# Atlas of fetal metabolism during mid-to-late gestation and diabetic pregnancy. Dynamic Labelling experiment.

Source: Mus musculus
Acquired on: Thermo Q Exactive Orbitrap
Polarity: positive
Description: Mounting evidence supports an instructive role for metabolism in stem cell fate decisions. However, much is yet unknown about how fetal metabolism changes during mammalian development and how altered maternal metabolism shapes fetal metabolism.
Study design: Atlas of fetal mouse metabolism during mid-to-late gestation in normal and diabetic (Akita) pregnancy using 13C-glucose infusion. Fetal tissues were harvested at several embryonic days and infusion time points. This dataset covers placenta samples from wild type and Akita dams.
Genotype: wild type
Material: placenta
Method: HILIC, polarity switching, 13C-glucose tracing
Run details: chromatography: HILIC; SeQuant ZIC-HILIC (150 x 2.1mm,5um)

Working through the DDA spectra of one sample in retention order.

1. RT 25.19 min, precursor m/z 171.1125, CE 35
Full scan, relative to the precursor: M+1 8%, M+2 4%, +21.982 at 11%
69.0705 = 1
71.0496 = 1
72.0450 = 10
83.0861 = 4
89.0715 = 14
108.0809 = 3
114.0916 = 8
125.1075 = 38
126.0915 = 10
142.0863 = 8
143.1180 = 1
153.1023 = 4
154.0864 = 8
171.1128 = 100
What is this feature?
The ion is C8H15N2O2+. Estimated probability 0.99.
Peak assignments: 171.1128: precursor; 154.0864: C8H12NO2+ (NH3 lost); 153.1023: C8H13N2O+ (H2O lost); 142.0863: C7H12NO2+ (CH3N lost); 126.0915: C7H12NO+ (CH3NO lost); 125.1075: C7H13N2+ (CH2O2 lost); 114.0916: C6H12NO+ (C2H3NO lost); 108.0809: C7H10N+ (CH5NO2 lost); 89.0715: C3H9N2O+ (C5H6O lost); 83.0861: C6H11+ (C2H4N2O2 lost); 72.0450: C3H6NO+ (C5H9NO lost)

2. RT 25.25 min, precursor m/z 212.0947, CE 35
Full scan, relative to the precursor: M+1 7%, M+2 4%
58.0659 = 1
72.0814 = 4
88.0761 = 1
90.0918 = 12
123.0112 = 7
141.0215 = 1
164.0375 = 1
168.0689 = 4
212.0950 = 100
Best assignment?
The ion is C7H18NO4S+. Estimated probability 1.00.
Peak assignments: 212.0950: precursor; 168.0689: C5H14NO3S+ (C2H4O lost); 164.0375: C5H10NO3S+ (C2H8O lost); 141.0215: C3H9O4S+ (C4H9N lost); 123.0112: C3H7O3S+ (C4H11NO lost); 90.0918: C4H12NO+; 88.0761: C4H10NO+; 72.0814: C4H10N+; 58.0659: C3H8N+

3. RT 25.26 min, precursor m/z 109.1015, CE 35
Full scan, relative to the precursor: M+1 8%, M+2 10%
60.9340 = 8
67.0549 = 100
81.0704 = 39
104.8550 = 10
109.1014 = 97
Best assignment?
The ion is C8H13+. Estimated probability 0.98.
Peak assignments: 109.1014: precursor; 81.0704: C6H9+ (C2H4 lost); 67.0549: C5H7+ (C3H6 lost)

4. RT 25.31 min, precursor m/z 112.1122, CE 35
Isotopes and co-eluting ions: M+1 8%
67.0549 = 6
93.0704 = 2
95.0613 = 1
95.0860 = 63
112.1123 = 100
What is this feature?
The ion is C7H14N+. Estimated probability 1.00.
Peak assignments: 112.1123: precursor; 95.0860: C7H11+ (NH3 lost); 67.0549: C5H7+ (C2H7N lost)

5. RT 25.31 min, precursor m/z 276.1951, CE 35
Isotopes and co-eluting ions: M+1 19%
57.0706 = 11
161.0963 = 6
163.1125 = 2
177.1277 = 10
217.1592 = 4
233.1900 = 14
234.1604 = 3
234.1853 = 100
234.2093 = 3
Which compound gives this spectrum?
The ion is C17H26NO2+. Estimated probability 0.93.
Peak assignments: 234.1853: C15H24NO+ (C2H2O lost); 233.1900: C16H25O+ (HNCO lost); 217.1592: C15H21O+ (C2H5NO lost); 177.1277: C12H17O+ (C5H9NO lost); 161.0963: C11H13O+; 57.0706: C4H9+
Ranked candidates for C17H25NO2 [M+H]+: 10% CC(C)(C)c1cc(C2CC(=O)N2)cc(C(C)(C)C)c1O (in silico); 3% 3-(3,5-ditert-butyl-2-hydroxyphenyl)prop-2-enamide, CC(C)(C)c1cc(C=CC(N)=O)c(O)c(C(C)(C)C)c1; 87% other
